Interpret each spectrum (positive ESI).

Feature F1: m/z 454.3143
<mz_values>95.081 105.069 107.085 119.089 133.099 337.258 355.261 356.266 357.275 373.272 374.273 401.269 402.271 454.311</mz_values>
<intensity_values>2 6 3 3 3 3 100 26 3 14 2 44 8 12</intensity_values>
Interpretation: Likely formula C25H40O6 ([M+NH4]+, ion C25H44NO6+). Elutes at 1169 s.
Ranked candidates for C25H40O6 [M+NH4]+: CC(CCC(=O)O)C1CCC2C3C(O)CC4CC(OC=O)CCC4(C)C3CC(O)C12C (in silico) (0.08) | CC(CC(C(=O)O)C(=O)O)C1CCC2C3CCC4CC(O)CCC4(C)C3CC(O)C12C (0.06) | other (0.86)
Peaks: m/z 105.069 C8H9+ | m/z 355.261 C24H35O2+ (CH9NO4 lost) | m/z 373.272 C24H37O3+ (CH7NO3 lost) | m/z 401.269 C25H37O4+ (2 H2O + NH3 lost) | m/z 454.311 C25H44NO6+ (precursor)

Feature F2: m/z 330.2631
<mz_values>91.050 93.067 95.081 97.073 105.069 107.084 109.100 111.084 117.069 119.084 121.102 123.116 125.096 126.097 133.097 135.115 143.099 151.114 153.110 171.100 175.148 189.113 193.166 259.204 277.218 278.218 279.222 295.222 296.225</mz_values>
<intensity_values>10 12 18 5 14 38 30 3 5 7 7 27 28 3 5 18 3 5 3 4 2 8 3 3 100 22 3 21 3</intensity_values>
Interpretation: Likely formula C18H32O4 ([M+NH4]+, ion C18H36NO4+). Elutes at 1190 s.
Peaks: m/z 105.069 C8H9+ | m/z 107.084 C8H11+ | m/z 109.100 C8H13+ | m/z 117.069 C9H9+ | m/z 119.084 C9H11+ | m/z 121.102 C9H13+ | m/z 123.116 C9H15+ | m/z 125.096 C8H13O+ | m/z 135.115 C10H15+ | m/z 171.100 C9H15O3+ | m/z 189.113 C9H17O4+ | m/z 277.218 C18H29O2+ (2 H2O + NH3 lost) | m/z 295.222 C18H31O3+ (H2O + NH3 lost)

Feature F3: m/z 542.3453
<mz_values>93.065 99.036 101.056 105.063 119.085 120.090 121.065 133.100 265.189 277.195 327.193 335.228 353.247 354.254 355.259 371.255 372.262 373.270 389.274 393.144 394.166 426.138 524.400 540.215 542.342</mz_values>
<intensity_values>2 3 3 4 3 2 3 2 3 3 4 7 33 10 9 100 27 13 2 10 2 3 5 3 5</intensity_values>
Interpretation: Likely formula C32H44O6 ([M+NH4]+, ion C32H48NO6+). Elutes at 1196 s.
Peaks: m/z 353.247 C24H33O2+ | m/z 355.259 C24H35O2+ | m/z 371.255 C24H35O3+ | m/z 373.270 C24H37O3+ | m/z 542.342 C32H48NO6+ (precursor)

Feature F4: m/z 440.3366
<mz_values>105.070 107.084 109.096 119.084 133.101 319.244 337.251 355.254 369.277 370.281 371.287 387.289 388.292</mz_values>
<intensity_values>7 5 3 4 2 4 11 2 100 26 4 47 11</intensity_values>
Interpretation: The ion is C25H46NO5+. Class: Steroids and steroid derivatives. Elutes at 1225 s.
Peaks: m/z 105.070 C8H9+ | m/z 107.084 C8H11+ | m/z 119.084 C9H11+ | m/z 337.251 C24H33O+ | m/z 369.277 C25H37O2+ (H9NO3 lost) | m/z 387.289 C25H39O3+ (2 H2O + NH3 lost)

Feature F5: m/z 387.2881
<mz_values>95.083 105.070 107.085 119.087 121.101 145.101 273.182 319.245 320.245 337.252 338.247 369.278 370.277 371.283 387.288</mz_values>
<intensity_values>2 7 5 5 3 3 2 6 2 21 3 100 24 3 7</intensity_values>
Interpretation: The ion is C25H39O3+. Class: Steroids and steroid derivatives. Co-elutes with F4, which gives this ion as a fragment: possibly formed in the source. Elutes at 1226 s.
Peaks: m/z 105.070 C8H9+ | m/z 107.085 C8H11+ | m/z 119.087 C9H11+ | m/z 337.252 C24H33O+ (CH6O2 lost) | m/z 369.278 C25H37O2+ (H2O lost) | m/z 387.288 C25H39O3+ (precursor)

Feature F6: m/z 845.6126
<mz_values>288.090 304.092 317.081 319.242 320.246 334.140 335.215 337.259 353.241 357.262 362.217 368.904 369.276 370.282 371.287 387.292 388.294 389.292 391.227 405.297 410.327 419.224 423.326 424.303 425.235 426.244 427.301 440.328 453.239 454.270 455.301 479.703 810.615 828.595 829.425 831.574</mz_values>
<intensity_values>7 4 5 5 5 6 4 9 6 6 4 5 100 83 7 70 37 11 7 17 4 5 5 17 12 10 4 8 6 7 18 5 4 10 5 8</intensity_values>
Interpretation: The ion is C50H85O10+. Class: Steroids and steroid derivatives. Elutes at 1226 s.
Ranked candidates for C25H42O5 [2M+H]+: Cholic Acid, Methyl Ester, COC(=O)CCC(C)C1CCC2C3C(O)CC4CC(O)CCC4(C)C3CC(O)C12C (0.20) | COC(=O)CCC(C)C1CCC2C3C(O)CC4(O)CC(O)CCC4(C)C3CCC12C (0.04) | other (0.76)
Peaks: m/z 317.081 C20H13O4+ | m/z 319.242 C24H31+ | m/z 337.259 C17H37O6+ | m/z 357.262 C20H37O5+ | m/z 369.276 C25H37O2+ | m/z 387.292 C25H39O3+ | m/z 389.292 C21H41O6+ | m/z 405.297 C25H41O4+ | m/z 425.235 C19H37O10+ | m/z 453.239 C31H33O3+ | m/z 455.301 C25H43O7+

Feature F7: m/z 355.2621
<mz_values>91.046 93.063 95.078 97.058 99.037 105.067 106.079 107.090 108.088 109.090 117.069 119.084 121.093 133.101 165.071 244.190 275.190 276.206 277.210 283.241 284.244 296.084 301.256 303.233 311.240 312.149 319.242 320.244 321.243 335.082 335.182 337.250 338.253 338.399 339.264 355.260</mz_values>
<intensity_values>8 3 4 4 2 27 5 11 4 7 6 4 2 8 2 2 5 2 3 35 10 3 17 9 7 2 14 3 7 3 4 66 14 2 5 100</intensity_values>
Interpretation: The ion is C24H35O2+. Possibly formed in the source. Elutes at 1233 s.
Peaks: m/z 117.069 C9H9+ | m/z 119.084 C9H11+ | m/z 133.101 C10H13+ | m/z 283.241 C21H31+ (C3H4O2 lost) | m/z 303.233 C20H31O2+ (C4H4 lost) | m/z 319.242 C24H31+ (2 H2O lost) | m/z 337.250 C24H33O+ (H2O lost) | m/z 355.260 C24H35O2+ (precursor)

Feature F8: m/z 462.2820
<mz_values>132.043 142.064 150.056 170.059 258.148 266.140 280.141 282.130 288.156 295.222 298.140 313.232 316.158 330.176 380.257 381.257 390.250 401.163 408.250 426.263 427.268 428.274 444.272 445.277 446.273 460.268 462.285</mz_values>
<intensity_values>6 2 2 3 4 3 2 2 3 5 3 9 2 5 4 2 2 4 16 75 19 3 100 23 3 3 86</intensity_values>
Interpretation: Level 3: C26H39NO6 | [M+H]+ | 17-phenyl trinor Prostaglandin F2-alpha serinol amide or isomer | O=C(CCCC=CCC1C(O)CC(O)C1C=CC(O)CCc1ccccc1)NC(CO)CO. Class: Lipids and lipid-like molecules > Fatty Acyls. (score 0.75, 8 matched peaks). Elutes at 1242 s.
Peaks: m/z 408.250 C26H34NO3+ (3 H2O lost) | m/z 426.263 C26H36NO4+ (2 H2O lost) | m/z 444.272 C26H38NO5+ (H2O lost) | m/z 462.285 C26H40NO6+ (precursor)

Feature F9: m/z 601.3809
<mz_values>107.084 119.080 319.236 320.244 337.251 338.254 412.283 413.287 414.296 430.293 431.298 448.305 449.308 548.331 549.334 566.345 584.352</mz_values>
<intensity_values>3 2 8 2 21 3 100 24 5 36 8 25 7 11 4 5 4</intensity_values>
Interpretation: Likely formula C34H49NO7 ([M+NH4]+, ion C34H53N2O7+). Class: Steroids and steroid derivatives. Elutes at 1253 s.
Ranked candidates for C34H49NO7 [M+NH4]+: CC(CCC(=O)NCC(=O)O)C1CCC2C3C(O)CC4CC(OC(=O)Cc5ccccc5)CCC4(C)C3CC(O)C12C (in silico) (0.09) | CC(CCC(=O)NCC(=O)O)C1CCC2C3C(O)CC4CC(O)CCC4(C)C3CC(OC(=O)Cc3ccccc3)C12C (in silico) (0.05) | other (0.86)
Peaks: m/z 319.236 C19H31N2O2+ | m/z 337.251 C24H33O+ | m/z 412.283 C26H38NO3+ | m/z 414.296 C26H40NO3+ | m/z 430.293 C26H40NO4+ | m/z 448.305 C26H42NO5+ | m/z 548.331 C34H46NO5+ (2 H2O + NH3 lost) | m/z 566.345 C34H48NO6+ (H2O + NH3 lost) | m/z 584.352 C34H50NO7+ (NH3 lost)

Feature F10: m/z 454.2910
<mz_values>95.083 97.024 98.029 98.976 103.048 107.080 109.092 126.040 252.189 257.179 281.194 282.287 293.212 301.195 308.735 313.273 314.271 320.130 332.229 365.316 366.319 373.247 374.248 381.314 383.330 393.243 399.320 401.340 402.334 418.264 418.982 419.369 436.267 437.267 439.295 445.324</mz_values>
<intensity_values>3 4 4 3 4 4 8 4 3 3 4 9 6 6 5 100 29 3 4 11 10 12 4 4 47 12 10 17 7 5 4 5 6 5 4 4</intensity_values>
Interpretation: [M+H]+ of LPE 16:0, C21H44NO7P (rule-based lipid annotation). The spectrum gives chain length, not branching or attachment site. Elutes at 1310 s.
Peaks: m/z 293.212 C18H29O3+ | m/z 313.273 C19H37O3+ | m/z 373.247 C20H38O4P+ (CH7NO3 lost) | m/z 437.267 C21H42O7P+ (NH3 lost)

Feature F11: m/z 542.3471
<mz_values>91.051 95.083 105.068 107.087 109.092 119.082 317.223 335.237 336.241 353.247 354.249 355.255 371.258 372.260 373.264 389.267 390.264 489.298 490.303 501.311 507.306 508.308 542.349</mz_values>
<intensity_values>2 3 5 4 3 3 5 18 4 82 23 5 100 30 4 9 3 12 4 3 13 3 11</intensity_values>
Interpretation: Likely formula C32H44O6 ([M+NH4]+, ion C32H48NO6+). Class: Steroids and steroid derivatives. Elutes at 1315 s.
Peaks: m/z 105.068 C8H9+ | m/z 107.087 C8H11+ | m/z 317.223 C24H29+ | m/z 335.237 C24H31O+ | m/z 353.247 C24H33O2+ | m/z 371.258 C24H35O3+ | m/z 389.267 C24H37O4+ | m/z 489.298 C32H41O4+ (2 H2O + NH3 lost) | m/z 507.306 C32H43O5+ (H2O + NH3 lost) | m/z 542.349 C32H48NO6+ (precursor)

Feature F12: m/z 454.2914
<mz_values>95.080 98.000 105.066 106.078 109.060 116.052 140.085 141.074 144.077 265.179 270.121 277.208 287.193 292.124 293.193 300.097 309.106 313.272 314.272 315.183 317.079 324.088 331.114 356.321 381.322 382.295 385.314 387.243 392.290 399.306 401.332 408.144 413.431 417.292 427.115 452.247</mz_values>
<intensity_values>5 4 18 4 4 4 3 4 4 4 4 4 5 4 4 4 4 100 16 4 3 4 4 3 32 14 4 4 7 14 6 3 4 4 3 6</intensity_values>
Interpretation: Level 3: LPE 16:0 | C21H44NO7P | [M+H]+. The spectrum gives chain length, not branching or attachment site. Elutes at 1332 s.
Peaks: m/z 313.272 C19H37O3+ | m/z 392.290 C20H43NO4P+ (CH2O3 lost)

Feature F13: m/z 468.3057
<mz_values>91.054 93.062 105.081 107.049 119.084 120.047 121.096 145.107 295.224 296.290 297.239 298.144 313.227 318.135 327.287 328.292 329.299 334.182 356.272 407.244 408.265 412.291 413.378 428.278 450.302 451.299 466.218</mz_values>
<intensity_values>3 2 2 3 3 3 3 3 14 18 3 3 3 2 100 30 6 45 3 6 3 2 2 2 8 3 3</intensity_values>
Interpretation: [M+H]+ of LPE 17:0, C22H46NO7P (rule-based lipid annotation). The spectrum gives chain length, not branching or attachment site. Elutes at 1394 s.
Peaks: m/z 327.287 C20H39O3+

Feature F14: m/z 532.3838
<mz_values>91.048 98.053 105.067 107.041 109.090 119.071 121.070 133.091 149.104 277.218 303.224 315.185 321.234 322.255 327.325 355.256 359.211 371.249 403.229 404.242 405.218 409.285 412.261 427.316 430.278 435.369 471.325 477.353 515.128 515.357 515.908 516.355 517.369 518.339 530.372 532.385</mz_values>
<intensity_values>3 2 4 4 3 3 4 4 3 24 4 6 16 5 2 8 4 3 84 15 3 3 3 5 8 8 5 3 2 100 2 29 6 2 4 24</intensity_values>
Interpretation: The ion is C28H54NO8+. Class: Benzene and substituted derivatives. Elutes at 1434 s.
Peaks: m/z 277.218 C18H29O2+ | m/z 322.255 C16H36NO5+ | m/z 403.229 C20H35O8+ | m/z 430.278 C22H40NO7+ | m/z 471.325 C26H47O7+ (C2H7NO lost) | m/z 515.357 C28H51O8+ (NH3 lost) | m/z 516.355 C27H50NO8+ (CH4 lost) | m/z 532.385 C28H54NO8+ (precursor)

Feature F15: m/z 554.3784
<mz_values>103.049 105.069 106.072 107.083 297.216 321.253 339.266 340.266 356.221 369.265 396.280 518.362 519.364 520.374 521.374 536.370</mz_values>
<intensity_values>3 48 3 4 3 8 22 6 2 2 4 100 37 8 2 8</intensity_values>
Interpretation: The ion is C34H52NO5+. Class: Steroids and steroid derivatives. Elutes at 1446 s.
Ranked candidates for C34H51NO5 [M+H]+: CC(CCC(=O)NCC(=O)OCCc1ccccc1)C1CCC2C3C(O)CC4CC(O)CCC4(C)C3CCC12C (in silico) (0.06) | CC(CCC(=O)NCC(=O)OCCc1ccccc1)C1CCC2C3CCC4CC(O)CCC4(C)C3CC(O)C12C (in silico) (0.04) | other (0.90)
Peaks: m/z 105.069 C8H9+ | m/z 321.253 C24H33+ | m/z 339.266 C24H35O+ | m/z 518.362 C34H48NO3+ (2 H2O lost) | m/z 536.370 C34H50NO4+ (H2O lost)

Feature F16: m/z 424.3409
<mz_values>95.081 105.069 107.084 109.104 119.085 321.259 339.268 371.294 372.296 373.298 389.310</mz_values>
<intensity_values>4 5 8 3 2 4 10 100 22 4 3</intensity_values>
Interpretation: The ion is C25H46NO4+. Class: Steroids and steroid derivatives. Elutes at 1523 s.
Peaks: m/z 105.069 C8H9+ | m/z 107.084 C8H11+ | m/z 321.259 C24H33+ | m/z 339.268 C24H35O+ (CH11NO3 lost) | m/z 371.294 C25H39O2+ (2 H2O + NH3 lost)

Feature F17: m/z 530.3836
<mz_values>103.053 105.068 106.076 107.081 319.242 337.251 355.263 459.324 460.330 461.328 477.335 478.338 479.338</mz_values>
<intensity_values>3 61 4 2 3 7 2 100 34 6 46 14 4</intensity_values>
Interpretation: Likely formula C32H48O5 ([M+NH4]+, ion C32H52NO5+). Class: Steroids and steroid derivatives. Elutes at 1532 s.
Ranked candidates for C32H48O5 [M+NH4]+: Cc1ccc(COC(=O)CCC(C)C2CCC3C4C(O)CC5CC(O)CCC5(C)C4CC(O)C23C)cc1 (0.16) | CC(CCC(=O)OCCc1ccccc1)C1CCC2C3C(O)CC4CC(O)CCC4(C)C3CC(O)C12C (in silico) (0.11) | other (0.73)
Peaks: m/z 105.068 C8H9+ | m/z 337.251 C24H33O+ | m/z 459.324 C32H43O2+ (H9NO3 lost) | m/z 477.335 C32H45O3+ (2 H2O + NH3 lost)

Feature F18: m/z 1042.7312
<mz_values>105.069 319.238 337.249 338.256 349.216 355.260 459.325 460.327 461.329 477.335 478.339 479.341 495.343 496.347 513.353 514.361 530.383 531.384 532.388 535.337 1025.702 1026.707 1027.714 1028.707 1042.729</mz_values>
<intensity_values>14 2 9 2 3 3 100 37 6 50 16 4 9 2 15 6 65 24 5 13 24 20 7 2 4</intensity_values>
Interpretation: Likely formula C32H48O5 ([2M+NH4]+, ion C64H100NO10+). Class: Steroids and steroid derivatives. This ion alone may not settle the call. Elutes at 1533 s.
Peaks: m/z 105.069 C8H9+ | m/z 337.249 C24H33O+ | m/z 495.343 C32H47O4+ | m/z 1025.702 C64H97O10+ (NH3 lost) | m/z 1026.707 C63H96NO10+ (CH4 lost) | m/z 1042.729 C64H100NO10+ (precursor)

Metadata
Source: Bacteria (unidentified marine isolate)
Acquired on: micrOTOF-Q II
Preparation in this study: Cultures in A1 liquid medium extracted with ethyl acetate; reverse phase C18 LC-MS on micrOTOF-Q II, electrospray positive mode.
Medium: A1 liquid medium
Material: bacterial culture extract
Insecticidal activity class: C
Extract: ethyl acetate
Method: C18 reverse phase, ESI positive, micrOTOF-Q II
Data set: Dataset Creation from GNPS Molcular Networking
